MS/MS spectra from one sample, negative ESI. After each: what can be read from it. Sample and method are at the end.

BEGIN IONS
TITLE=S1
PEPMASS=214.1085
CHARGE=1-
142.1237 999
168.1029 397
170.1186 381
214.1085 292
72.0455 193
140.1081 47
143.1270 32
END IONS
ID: The ion is C10H16NO4-. Estimated probability 0.99. Energy setting: 27.5.
Assigned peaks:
214.1085: C10H16NO4- precursor
170.1186: C9H16NO2- (loss of CO2)
168.1029: C9H14NO2- (loss of CH2O2)
142.1237: C8H16NO- (loss of C2O3)
140.1081: C8H14NO- (loss of C2H2O3)
72.0455: C3H6NO-

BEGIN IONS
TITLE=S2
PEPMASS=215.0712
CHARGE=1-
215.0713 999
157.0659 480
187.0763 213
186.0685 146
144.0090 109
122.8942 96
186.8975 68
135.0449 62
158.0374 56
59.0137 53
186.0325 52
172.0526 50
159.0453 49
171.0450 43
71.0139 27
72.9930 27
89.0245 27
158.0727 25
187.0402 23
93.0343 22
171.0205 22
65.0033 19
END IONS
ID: C13H11O3-; most likely C13H12O3 as [M-H]-. No structure assigned. Estimated probability 0.93. Energy setting: 27.5.
Assigned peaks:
215.0713: C13H11O3- precursor
187.0763: C12H11O2- (loss of CO)
187.0402: C11H7O3- (loss of C2H4)
186.0685: C12H10O2-•
186.0325: C11H6O3-•
172.0526: C11H8O2-•
171.0450: C11H7O2- (loss of C2H4O)
159.0453: C10H7O2- (loss of C3H4O)
158.0374: C10H6O2-•
157.0659: C11H9O- (loss of C2H2O2)
135.0449: C8H7O2- (loss of C5H4O)
93.0343: C6H5O-
89.0245: C3H5O3-
72.9930: C2HO3-
71.0139: C3H3O2-
59.0137: C2H3O2-

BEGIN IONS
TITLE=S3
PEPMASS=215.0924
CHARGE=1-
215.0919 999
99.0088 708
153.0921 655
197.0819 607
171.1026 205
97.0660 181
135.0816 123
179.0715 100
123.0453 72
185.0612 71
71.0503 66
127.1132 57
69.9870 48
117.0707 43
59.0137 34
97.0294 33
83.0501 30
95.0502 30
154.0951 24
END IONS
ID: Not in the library, but it fragments like 4-Oxododecanedioic acid (O=C(O)CCCCCCCC(=O)CCC(=O)O) offset by -28.0313 = -C2H4. 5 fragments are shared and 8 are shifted. Formula C10H16O5, [M-H]-. Reads as C2H4 fewer (chain two carbons shorter). The scaffold is a hypothesis. Energy setting: 27.5.
Assigned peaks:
215.0919: C10H15O5- precursor
197.0819: C10H13O4- (loss of H2O)
179.0715: C10H11O3- (loss of 2 H2O)
171.1026: C9H15O3- (loss of CO2)
153.0921: C9H13O2- (loss of CH2O3)
135.0816: C9H11O- (loss of CH4O4)
127.1132: C8H15O- (loss of C2O4)
99.0088: C4H3O3-
97.0660: C6H9O-
97.0294: C5H5O2-
95.0502: C6H7O-
71.0503: C4H7O-
59.0137: C2H3O2-

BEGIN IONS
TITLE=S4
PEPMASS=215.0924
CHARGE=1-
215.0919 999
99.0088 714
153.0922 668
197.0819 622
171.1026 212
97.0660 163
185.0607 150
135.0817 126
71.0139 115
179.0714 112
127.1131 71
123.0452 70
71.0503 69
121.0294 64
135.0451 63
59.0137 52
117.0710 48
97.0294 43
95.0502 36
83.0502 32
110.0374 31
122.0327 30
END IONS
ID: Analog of 4-Oxododecanedioic acid (O=C(O)CCCCCCCC(=O)CCC(=O)O); mass difference -28.0313, -C2H4. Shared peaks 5, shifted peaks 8. Ion C10H15O5-, neutral C10H16O5. The link is tentative. Energy setting: 27.5.
Assigned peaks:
215.0919: C10H15O5- precursor
197.0819: C10H13O4- (loss of H2O)
179.0714: C10H11O3- (loss of 2 H2O)
171.1026: C9H15O3- (loss of CO2)
153.0922: C9H13O2- (loss of CH2O3)
135.0817: C9H11O- (loss of CH4O4)
127.1131: C8H15O- (loss of C2O4)
99.0088: C4H3O3-
97.0660: C6H9O-
97.0294: C5H5O2-
95.0502: C6H7O-
71.0503: C4H7O-
59.0137: C2H3O2-

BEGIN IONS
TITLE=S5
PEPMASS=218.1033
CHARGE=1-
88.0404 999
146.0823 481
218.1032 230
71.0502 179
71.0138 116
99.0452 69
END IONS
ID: Neutral formula C9H17NO5 ([M-H]-); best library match pantothenic acid, SMILES C(C)(C)(CO)C(O)C(=O)NCCC(=O)O. Compound class: Organic oxygen compounds > Organooxygen compounds. Energy setting: 27.5.
Assigned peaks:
218.1032: C9H16NO5- precursor
146.0823: C6H12NO3- (*NC(=O)C(O)C(C)(C)CO)
99.0452: C5H7O2-
88.0404: C3H6NO2-
71.0502: C4H7O- (*C(C)(C)CO)
71.0138: C3H3O2-

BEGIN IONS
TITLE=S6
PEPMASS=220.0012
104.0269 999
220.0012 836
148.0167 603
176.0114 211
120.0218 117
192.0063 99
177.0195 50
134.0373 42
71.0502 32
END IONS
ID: Not annotated. Energy setting: 27.5.

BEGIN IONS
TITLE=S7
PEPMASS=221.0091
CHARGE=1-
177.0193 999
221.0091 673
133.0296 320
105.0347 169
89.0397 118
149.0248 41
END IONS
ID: C10H5O6-; most likely C10H6O6 as [M-H]-. No structure assigned. Estimated probability 1.00. Energy setting: 27.5.
Assigned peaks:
221.0091: C10H5O6- precursor
177.0193: C9H5O4- (loss of CO2)
149.0248: C8H5O3- (loss of C2O3)
133.0296: C8H5O2- (loss of C2O4)
105.0347: C7H5O-
89.0397: C7H5-

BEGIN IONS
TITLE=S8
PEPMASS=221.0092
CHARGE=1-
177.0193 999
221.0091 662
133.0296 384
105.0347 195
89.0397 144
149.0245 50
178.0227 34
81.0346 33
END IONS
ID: C10H5O6-; most likely C10H6O6 as [M-H]-. No structure assigned. Likely class: Coumarins and derivatives. Estimated probability 1.00. Energy setting: 27.5.
Assigned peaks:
221.0091: C10H5O6- precursor
177.0193: C9H5O4- (loss of CO2)
149.0245: C8H5O3- (loss of C2O3)
133.0296: C8H5O2- (loss of C2O4)
105.0347: C7H5O-
89.0397: C7H5-

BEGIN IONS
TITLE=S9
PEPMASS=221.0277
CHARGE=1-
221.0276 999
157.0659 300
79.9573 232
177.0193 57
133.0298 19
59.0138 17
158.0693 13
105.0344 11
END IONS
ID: C11H9O3S-; most likely C11H10O3S as [M-H]-. No structure assigned. Likely class: Naphthalenes. Estimated probability 0.98. Energy setting: 27.5.
Assigned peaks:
221.0276: C11H9O3S- precursor
157.0659: C11H9O- (loss of O2S)
133.0298: C8H5O2- (loss of C3H4OS)
59.0138: C2H3O2-
Ranked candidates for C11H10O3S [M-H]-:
0.24 2-methylnaphthalene-1-sulfonic acid, Cc1ccc2ccccc2c1S(=O)(=O)O
0.05 4-Methyl-1-naphthalenesulfonic acid, Cc1ccc(S(=O)(=O)O)c2ccccc12
0.04 6-methylnaphthalene-2-sulfonic acid, Cc1ccc2cc(S(=O)(=O)O)ccc2c1
0.04 5-methylnaphthalene-1-sulfonic acid, Cc1cccc2c(S(=O)(=O)O)cccc12
0.63 other

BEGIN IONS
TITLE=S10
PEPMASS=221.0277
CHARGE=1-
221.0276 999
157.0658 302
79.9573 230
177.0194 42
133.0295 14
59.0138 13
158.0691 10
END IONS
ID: C11H9O3S-; most likely C11H10O3S as [M-H]-. No structure assigned. Likely class: Naphthalenes. Estimated probability 0.99. Energy setting: 27.5.
Assigned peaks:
221.0276: C11H9O3S- precursor
157.0658: C11H9O- (loss of O2S)
133.0295: C8H5O2- (loss of C3H4OS)
59.0138: C2H3O2-
Ranked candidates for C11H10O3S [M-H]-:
0.24 2-methylnaphthalene-1-sulfonic acid, Cc1ccc2ccccc2c1S(=O)(=O)O
0.05 4-Methyl-1-naphthalenesulfonic acid, Cc1ccc(S(=O)(=O)O)c2ccccc12
0.04 6-methylnaphthalene-2-sulfonic acid, Cc1ccc2cc(S(=O)(=O)O)ccc2c1
0.04 5-methylnaphthalene-1-sulfonic acid, Cc1cccc2c(S(=O)(=O)O)cccc12
0.63 other

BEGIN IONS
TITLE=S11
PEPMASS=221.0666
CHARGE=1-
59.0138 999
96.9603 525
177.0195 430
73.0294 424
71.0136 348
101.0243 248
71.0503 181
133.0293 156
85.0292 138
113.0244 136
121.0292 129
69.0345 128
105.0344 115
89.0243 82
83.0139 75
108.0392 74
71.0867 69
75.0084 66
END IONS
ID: The ion is C8H13O7-. Estimated probability 0.99. Energy setting: 27.5.
Assigned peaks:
121.0292: C7H5O2-
113.0244: C5H5O3-
105.0344: C7H5O-
101.0243: C4H5O3-
89.0243: C3H5O3-
85.0292: C4H5O2-
83.0139: C4H3O2-
75.0084: C2H3O3-
73.0294: C3H5O2-
71.0867: C5H11-
71.0503: C4H7O-
71.0136: C3H3O2-
69.0345: C4H5O-
59.0138: C2H3O2-
Ranked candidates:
0.16 CC(=O)OCC1OC(O)C(O)C(O)C1O as [M-H]-
0.09 3,4,5-trihydroxy-6-methyloxane-2-carbaldehyde, CC1OC(C=O)C(O)C(O)C1O as [M+HCOO]-
0.04 2-ethenoxy-5-(hydroxymethyl)oxolane-3,4-diol, C=COC1OC(CO)C(O)C1O as [M+HCOO]-
0.04 (2,4,5,6-tetrahydroxy-1-oxohexan-3-yl) acetate, CC(=O)OC(C(O)C=O)C(O)C(O)CO as [M-H]-
0.67 other

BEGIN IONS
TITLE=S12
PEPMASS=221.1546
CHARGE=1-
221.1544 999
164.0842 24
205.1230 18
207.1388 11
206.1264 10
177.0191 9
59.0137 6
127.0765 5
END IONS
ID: The ion is C14H21O2-. Estimated probability 1.00. Energy setting: 27.5.
Assigned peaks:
221.1544: C14H21O2- precursor
207.1388: C13H19O2- (loss of CH2)
205.1230: C13H17O2- (loss of CH4)
164.0842: C10H12O2-•
127.0765: C7H11O2- (loss of C7H10)
59.0137: C2H3O2-

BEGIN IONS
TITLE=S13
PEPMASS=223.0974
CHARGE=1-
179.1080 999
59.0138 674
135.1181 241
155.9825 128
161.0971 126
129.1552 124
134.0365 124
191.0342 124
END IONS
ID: C12H15O4-; most likely C12H16O4 as [M-H]-. No structure assigned. Estimated probability 0.96. Energy setting: 27.5.
Assigned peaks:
179.1080: C11H15O2- (loss of CO2)
161.0971: C11H13O- (loss of CH2O3)
135.1181: C10H15- (loss of C2O4)
59.0138: C2H3O2-

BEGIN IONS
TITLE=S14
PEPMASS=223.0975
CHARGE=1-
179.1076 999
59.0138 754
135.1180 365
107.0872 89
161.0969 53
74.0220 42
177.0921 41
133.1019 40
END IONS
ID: C12H15O4-; most likely C12H16O4 as [M-H]-. No structure assigned. Estimated probability 0.97. Energy setting: 27.5.
Assigned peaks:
179.1076: C11H15O2- (loss of CO2)
177.0921: C11H13O2- (loss of CH2O2)
161.0969: C11H13O- (loss of CH2O3)
135.1180: C10H15- (loss of C2O4)
133.1019: C10H13- (loss of C2H2O4)
107.0872: C8H11-
59.0138: C2H3O2-

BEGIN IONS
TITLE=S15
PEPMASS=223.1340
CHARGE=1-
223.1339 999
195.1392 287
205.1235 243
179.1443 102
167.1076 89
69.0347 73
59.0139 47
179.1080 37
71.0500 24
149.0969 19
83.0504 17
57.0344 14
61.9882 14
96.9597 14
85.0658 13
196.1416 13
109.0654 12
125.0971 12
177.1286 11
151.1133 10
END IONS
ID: The ion is C13H19O3-. Likely class: Fatty Acyls. Estimated probability 1.00. Energy setting: 27.5.
Assigned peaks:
223.1339: C13H19O3- precursor
205.1235: C13H17O2- (loss of H2O)
195.1392: C12H19O2- (loss of CO)
179.1443: C12H19O- (loss of CO2)
179.1080: C11H15O2- (loss of C2H4O)
167.1076: C10H15O2- (loss of C3H4O)
149.0969: C10H13O- (loss of C3H6O2)
125.0971: C8H13O- (loss of C5H6O2)
109.0654: C7H9O-
85.0658: C5H9O-
83.0504: C5H7O-
71.0500: C4H7O-
69.0347: C4H5O-
59.0139: C2H3O2-
57.0344: C3H5O-

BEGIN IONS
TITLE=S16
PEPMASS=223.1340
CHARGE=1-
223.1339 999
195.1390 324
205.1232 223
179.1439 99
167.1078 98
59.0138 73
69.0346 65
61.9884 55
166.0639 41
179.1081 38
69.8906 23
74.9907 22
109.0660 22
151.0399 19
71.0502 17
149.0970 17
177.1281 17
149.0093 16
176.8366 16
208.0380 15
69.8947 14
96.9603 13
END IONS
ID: The ion is C13H19O3-. Estimated probability 1.00. Energy setting: 27.5.
Assigned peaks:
223.1339: C13H19O3- precursor
205.1232: C13H17O2- (loss of H2O)
195.1390: C12H19O2- (loss of CO)
179.1439: C12H19O- (loss of CO2)
179.1081: C11H15O2- (loss of C2H4O)
177.1281: C12H17O- (loss of CH2O2)
167.1078: C10H15O2- (loss of C3H4O)
166.0639: C9H10O3-•
151.0399: C8H7O3- (loss of C5H12)
149.0970: C10H13O- (loss of C3H6O2)
109.0660: C7H9O-
71.0502: C4H7O-
69.0346: C4H5O-
59.0138: C2H3O2-

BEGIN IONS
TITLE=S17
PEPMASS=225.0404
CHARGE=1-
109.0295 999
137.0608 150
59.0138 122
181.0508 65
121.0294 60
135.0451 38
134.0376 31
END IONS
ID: C10H9O6-; most likely C10H10O6 as [M-H]-. No structure assigned. Estimated probability 0.98. Energy setting: 27.5.
Assigned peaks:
181.0508: C9H9O4- (loss of CO2)
137.0608: C8H9O2- (loss of C2O4)
121.0294: C7H5O2-
109.0295: C6H5O2-
59.0138: C2H3O2-
Ranked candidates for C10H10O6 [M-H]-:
0.09 2-(3,4-dihydroxyphenyl)butanedioic acid, O=C(O)CC(C(=O)O)c1ccc(O)c(O)c1
0.07 2-[(3,4-dihydroxyphenyl)methyl]propanedioic acid, O=C(O)C(Cc1ccc(O)c(O)c1)C(=O)O (in silico)
0.05 5,7-dioxobicyclo[2.2.2]octane-2,3-dicarboxylic acid, O=C1CC2C(=O)CC1C(C(=O)O)C2C(=O)O
0.03 2-[(2,5-dihydroxyphenyl)methyl]propanedioic acid, O=C(O)C(Cc1cc(O)ccc1O)C(=O)O
0.76 other

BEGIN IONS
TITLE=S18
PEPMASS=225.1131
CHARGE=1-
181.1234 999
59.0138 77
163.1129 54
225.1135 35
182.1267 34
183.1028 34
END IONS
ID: C12H17O4-; most likely C12H18O4 as [M-H]-. No structure assigned. Estimated probability 0.99. Energy setting: 27.5.
Assigned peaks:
225.1135: C12H17O4- precursor
181.1234: C11H17O2- (loss of CO2)
163.1129: C11H15O- (loss of CH2O3)
59.0138: C2H3O2-

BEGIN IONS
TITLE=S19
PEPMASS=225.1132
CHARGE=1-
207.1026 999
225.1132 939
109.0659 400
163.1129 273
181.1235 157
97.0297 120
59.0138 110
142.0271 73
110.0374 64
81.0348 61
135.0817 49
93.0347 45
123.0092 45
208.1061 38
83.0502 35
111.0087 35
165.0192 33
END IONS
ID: C12H17O4-; most likely C12H18O4 as [M-H]-. No structure assigned. Estimated probability 0.96. Energy setting: 27.5.
Assigned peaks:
225.1132: C12H17O4- precursor
207.1026: C12H15O3- (loss of H2O)
181.1235: C11H17O2- (loss of CO2)
163.1129: C11H15O- (loss of CH2O3)
135.0817: C9H11O- (loss of C3H6O3)
109.0659: C7H9O-
97.0297: C5H5O2-
93.0347: C6H5O-
81.0348: C5H5O-
59.0138: C2H3O2-
Ranked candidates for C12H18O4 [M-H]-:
0.16 7-(2-hydroxy-5-oxocyclopenten-1-yl)heptanoic acid, O=C(O)CCCCCCC1=C(O)CCC1=O
0.07 6-(2-formyl-5-oxocyclopentyl)hexanoic acid, O=CC1CCC(=O)C1CCCCCC(=O)O
0.03 7-(4-hydroxy-5-oxocyclopenten-1-yl)heptanoic acid, O=C(O)CCCCCCC1=CCC(O)C1=O
0.74 other

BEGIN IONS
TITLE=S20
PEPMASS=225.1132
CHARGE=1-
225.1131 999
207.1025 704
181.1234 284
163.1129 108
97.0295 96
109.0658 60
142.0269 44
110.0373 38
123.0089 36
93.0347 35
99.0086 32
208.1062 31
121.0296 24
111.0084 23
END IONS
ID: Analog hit: 5-(4-methyl-5-oxo-2H-furan-3-yl)pentanoic acid | CC1=C(CCCCC(=O)O)COC1=O | [M-H]- | delta +28.0313 | +C2H4. (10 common, 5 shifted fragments) Likely C12H18O4, observed as [M-H]-. The formula is firmer than the structure. Energy setting: 27.5.
Assigned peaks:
225.1131: C12H17O4- precursor
207.1025: C12H15O3- (loss of H2O)
181.1234: C11H17O2- (loss of CO2)
163.1129: C11H15O- (loss of CH2O3)
109.0658: C7H9O-
97.0295: C5H5O2-

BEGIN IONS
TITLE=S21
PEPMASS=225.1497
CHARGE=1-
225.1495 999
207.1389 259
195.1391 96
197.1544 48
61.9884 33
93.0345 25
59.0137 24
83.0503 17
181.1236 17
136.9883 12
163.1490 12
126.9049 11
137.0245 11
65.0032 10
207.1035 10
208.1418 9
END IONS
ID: The ion is C13H21O3-. Likely class: Fatty Acyls. Estimated probability 1.00. Energy setting: 27.5.
Assigned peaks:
225.1495: C13H21O3- precursor
207.1389: C13H19O2- (loss of H2O)
197.1544: C12H21O2- (loss of CO)
195.1391: C12H19O2- (loss of CH2O)
181.1236: C11H17O2- (loss of C2H4O)
163.1490: C12H19- (loss of CH2O3)
93.0345: C6H5O-
83.0503: C5H7O-
59.0137: C2H3O2-

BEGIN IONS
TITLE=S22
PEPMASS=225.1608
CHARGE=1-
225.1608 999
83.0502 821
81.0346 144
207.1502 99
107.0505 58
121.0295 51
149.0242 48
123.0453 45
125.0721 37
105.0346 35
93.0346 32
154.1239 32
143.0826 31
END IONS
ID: C12H21N2O2-; most likely C12H22N2O2 as [M-H]-. No structure assigned. Estimated probability 0.95. Energy setting: 27.5.
Assigned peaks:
225.1608: C12H21N2O2- precursor
207.1502: C12H19N2O- (loss of H2O)
125.0721: C6H9N2O-
123.0453: C7H7O2-
121.0295: C7H5O2-
107.0505: C7H7O-
105.0346: C7H5O-
83.0502: C5H7O-
81.0346: C5H5O-

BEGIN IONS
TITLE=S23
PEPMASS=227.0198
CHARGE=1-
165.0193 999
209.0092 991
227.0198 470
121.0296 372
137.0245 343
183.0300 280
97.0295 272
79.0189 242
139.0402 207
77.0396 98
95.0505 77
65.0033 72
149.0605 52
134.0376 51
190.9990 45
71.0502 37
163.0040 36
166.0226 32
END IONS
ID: C9H7O7-; most likely C9H8O7 as [M-H]-. No structure assigned. Likely class: Benzene and substituted derivatives. Estimated probability 1.00. Energy setting: 27.5.
Assigned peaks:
227.0198: C9H7O7- precursor
209.0092: C9H5O6- (loss of H2O)
183.0300: C8H7O5- (loss of CO2)
165.0193: C8H5O4- (loss of CH2O3)
139.0402: C7H7O3- (loss of C2O4)
137.0245: C7H5O3- (loss of C2H2O4)
121.0296: C7H5O2-
97.0295: C5H5O2-
95.0505: C6H7O-
79.0189: C5H3O-
77.0396: C6H5-
65.0033: C4HO-
Ranked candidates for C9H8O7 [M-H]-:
0.10 3-(carboxymethyl)-2,4,6-trihydroxybenzoic acid, O=C(O)Cc1c(O)cc(O)c(C(=O)O)c1O
0.04 Cc1c(O)c(C(=O)O)c(O)c(C(=O)O)c1O (in silico)
0.86 other

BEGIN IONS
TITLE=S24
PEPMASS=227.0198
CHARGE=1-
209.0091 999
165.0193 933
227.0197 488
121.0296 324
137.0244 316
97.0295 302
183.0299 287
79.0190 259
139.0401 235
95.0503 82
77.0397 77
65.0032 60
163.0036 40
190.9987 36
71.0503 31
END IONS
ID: C9H7O7-; most likely C9H8O7 as [M-H]-. No structure assigned. Likely class: Benzene and substituted derivatives. Estimated probability 1.00. Energy setting: 27.5.
Assigned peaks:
227.0197: C9H7O7- precursor
209.0091: C9H5O6- (loss of H2O)
183.0299: C8H7O5- (loss of CO2)
165.0193: C8H5O4- (loss of CH2O3)
139.0401: C7H7O3- (loss of C2O4)
137.0244: C7H5O3- (loss of C2H2O4)
121.0296: C7H5O2-
97.0295: C5H5O2-
95.0503: C6H7O-
79.0190: C5H3O-
77.0397: C6H5-
65.0032: C4HO-
Ranked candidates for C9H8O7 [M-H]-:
0.10 3-(carboxymethyl)-2,4,6-trihydroxybenzoic acid, O=C(O)Cc1c(O)cc(O)c(C(=O)O)c1O
0.04 Cc1c(O)c(C(=O)O)c(O)c(C(=O)O)c1O (in silico)
0.86 other

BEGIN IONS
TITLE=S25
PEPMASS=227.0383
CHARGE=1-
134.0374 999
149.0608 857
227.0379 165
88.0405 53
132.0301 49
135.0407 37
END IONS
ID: C10H11O4S-; most likely C10H12O4S as [M-H]-. No structure assigned. Estimated probability 0.77. Energy setting: 27.5.
Assigned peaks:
227.0379: C10H11O4S- precursor
149.0608: C9H9O2- (loss of CH2O2S)
134.0374: C8H6O2-•

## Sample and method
Source given for the study: Adiantum capillus-veneris
Acquired on: Q Exactive
Study: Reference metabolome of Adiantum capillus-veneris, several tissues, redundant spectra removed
